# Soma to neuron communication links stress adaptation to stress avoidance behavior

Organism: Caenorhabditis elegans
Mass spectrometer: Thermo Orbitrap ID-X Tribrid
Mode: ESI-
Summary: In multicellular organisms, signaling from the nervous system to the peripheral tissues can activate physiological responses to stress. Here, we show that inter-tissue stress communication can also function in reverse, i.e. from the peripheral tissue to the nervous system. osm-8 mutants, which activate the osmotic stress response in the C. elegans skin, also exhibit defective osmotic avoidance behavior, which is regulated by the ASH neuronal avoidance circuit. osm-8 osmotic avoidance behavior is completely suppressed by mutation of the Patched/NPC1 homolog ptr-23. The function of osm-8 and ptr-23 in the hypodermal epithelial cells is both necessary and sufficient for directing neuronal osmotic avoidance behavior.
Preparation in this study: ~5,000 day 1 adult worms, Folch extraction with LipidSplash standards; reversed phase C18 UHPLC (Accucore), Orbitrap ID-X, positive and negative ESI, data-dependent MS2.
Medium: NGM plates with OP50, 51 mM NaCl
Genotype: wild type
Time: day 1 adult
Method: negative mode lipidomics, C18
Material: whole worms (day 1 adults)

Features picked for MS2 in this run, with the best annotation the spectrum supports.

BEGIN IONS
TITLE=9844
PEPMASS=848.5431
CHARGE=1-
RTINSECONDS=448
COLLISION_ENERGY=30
96.961 4
168.044 7 C4H11NO4P-
203.180 3
224.069 5 C7H15NO5P-
249.916 2
257.228 16 C19H29-
265.217 78 C17H29O2-
265.253 4 C18H33O-
266.222 5
289.218 3
301.172 3
301.217 100 C20H29O2-
301.262 3
302.221 5
400.872 2
439.801 2
490.296 8
774.505 22
END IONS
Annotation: Head-group and chain ions give phosphatidylcholine: PC 17:2_20:5, C45H76NO8P, [M+CH3COO]-. Chain lengths come from the fragments; sn-positions and double-bond positions are open.

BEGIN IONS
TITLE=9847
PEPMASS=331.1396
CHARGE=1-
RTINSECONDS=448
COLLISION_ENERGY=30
59.014 100 C2H3O2-
87.009 13 C3H3O3-
139.076 7 C8H11O2-
271.119 19 C13H19O6- (loss of C2H4O2)
END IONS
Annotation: The ion is C15H23O8-.

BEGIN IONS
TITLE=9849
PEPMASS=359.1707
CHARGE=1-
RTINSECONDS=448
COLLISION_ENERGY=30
59.014 100 C2H3O2-
87.009 17 C3H3O3-
87.045 12 C4H7O2-
97.066 13 C6H9O-
99.045 10 C5H7O2-
161.932 10
341.273 10
END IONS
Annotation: The ion is C17H27O8-.

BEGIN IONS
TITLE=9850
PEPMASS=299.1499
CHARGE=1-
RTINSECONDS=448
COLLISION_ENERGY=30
59.014 100 C2H3O2-
87.009 84 C3H3O3-
299.151 87 C15H23O6- precursor
END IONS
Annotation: The ion is C15H23O6-.

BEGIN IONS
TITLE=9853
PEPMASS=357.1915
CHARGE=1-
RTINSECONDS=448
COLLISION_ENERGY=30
59.014 100 C2H3O2-
87.009 36 C3H3O3-
97.066 21 C6H9O-
143.072 36 C7H11O3-
357.188 27 C18H29O7- precursor
END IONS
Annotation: The ion is C18H29O7-.

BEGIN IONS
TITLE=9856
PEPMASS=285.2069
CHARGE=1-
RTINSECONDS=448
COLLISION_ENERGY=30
57.035 17 C3H5O-
59.014 63 C2H3O2-
87.009 20 C3H3O3-
137.958 16
267.197 20 C16H27O3- (loss of H2O)
285.208 100 C16H29O4- precursor
END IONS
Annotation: The ion is C16H29O4-.

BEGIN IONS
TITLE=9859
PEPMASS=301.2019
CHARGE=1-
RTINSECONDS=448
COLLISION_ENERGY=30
54.059 21
59.014 100 C2H3O2-
87.009 37 C3H3O3-
97.066 20 C6H9O-
301.203 39 C16H29O5- precursor
END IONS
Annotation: The ion is C16H29O5-.

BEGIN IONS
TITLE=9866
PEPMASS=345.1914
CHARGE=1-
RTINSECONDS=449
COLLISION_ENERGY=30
59.014 100 C2H3O2-
97.066 21 C6H9O-
113.061 20 C6H9O2-
215.232 19
END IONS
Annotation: The ion is C17H29O7-.

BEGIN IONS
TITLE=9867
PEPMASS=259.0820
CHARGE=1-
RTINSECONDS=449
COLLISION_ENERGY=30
59.014 53 C2H3O2-
70.069 12
87.009 100 C3H3O3-
99.045 18 C5H7O2-
111.081 24 C7H11O-
143.071 20 C7H11O3-
END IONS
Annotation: The ion is C11H15O7-.

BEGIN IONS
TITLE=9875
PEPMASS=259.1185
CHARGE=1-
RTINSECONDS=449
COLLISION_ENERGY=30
57.035 12 C3H5O-
59.014 31 C2H3O2-
73.029 14 C3H5O2-
87.009 82 C3H3O3-
97.050 10
111.081 14 C7H11O-
119.836 10
259.119 100 C12H19O6- precursor
END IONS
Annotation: The ion is C12H19O6-.

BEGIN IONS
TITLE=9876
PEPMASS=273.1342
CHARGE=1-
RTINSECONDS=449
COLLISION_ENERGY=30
54.006 13
57.035 22 C3H5O-
59.014 100 C2H3O2-
68.919 13
73.029 14 C3H5O2-
87.009 32 C3H3O3-
169.087 17 C9H13O3-
213.078 83
273.135 59 C13H21O6- precursor
END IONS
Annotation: The ion is C13H21O6-.

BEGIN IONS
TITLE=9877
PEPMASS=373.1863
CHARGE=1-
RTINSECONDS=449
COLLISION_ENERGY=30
57.035 28 C3H5O-
59.014 100 C2H3O2-
87.008 22 C3H3O3-
171.149 15
207.898 14
END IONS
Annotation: The ion is C18H29O8-.

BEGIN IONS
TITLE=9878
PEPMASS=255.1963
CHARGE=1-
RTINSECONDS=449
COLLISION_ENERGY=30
87.008 8 C3H3O3-
211.135 6
255.197 100 C15H27O3- precursor
END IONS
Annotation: The ion is C15H27O3-.

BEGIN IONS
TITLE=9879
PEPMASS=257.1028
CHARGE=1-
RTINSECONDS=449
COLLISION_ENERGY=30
62.004 44
87.009 58 C3H3O3-
100.070 44
137.061 42 C8H9O2-
153.092 73 C9H13O2-
257.104 100 C12H17O6- precursor
END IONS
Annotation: The ion is C12H17O6-.

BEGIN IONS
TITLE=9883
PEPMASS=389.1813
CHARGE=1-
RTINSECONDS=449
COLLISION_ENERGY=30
59.014 100 C2H3O2-
87.009 15 C3H3O3-
113.914 8
126.948 7
329.159 9
349.957 7
END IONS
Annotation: The ion is C18H29O9-.

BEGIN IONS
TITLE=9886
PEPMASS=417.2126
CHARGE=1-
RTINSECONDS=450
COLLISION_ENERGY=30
57.035 13 C3H5O-
59.014 100 C2H3O2-
69.072 11
87.009 12 C3H3O3-
97.066 10 C6H9O-
167.087 11 C13H11-
END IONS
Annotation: The ion is C20H33O9-.

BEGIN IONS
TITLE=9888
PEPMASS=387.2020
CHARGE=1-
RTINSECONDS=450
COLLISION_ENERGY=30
59.014 100 C2H3O2-
99.045 31 C5H7O2-
257.227 19
387.204 50 C19H31O8- precursor
END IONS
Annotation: The ion is C19H31O8-.

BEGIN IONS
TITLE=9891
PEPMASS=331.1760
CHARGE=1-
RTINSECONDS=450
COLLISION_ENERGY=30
59.014 100 C2H3O2-
87.009 11 C3H3O3-
107.937 8
271.118 21 C13H19O6- (loss of C3H8O)
331.178 19 C16H27O7- precursor
END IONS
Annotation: The ion is C16H27O7-.

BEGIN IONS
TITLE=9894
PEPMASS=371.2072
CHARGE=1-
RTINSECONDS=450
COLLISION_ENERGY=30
59.014 100 C2H3O2-
87.008 50 C3H3O3-
109.871 31
192.912 29
349.700 32
371.209 49 C19H31O7- precursor
END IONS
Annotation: The ion is C19H31O7-.

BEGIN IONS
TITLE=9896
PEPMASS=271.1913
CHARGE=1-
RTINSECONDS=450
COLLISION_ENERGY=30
59.014 38 C2H3O2-
73.029 31 C3H5O2-
75.030 26
87.009 44 C3H3O3-
97.066 29 C6H9O-
183.102 31 C10H15O3- (loss of C5H12O)
271.192 100 C15H27O4- precursor
END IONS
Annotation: The ion is C15H27O4-.
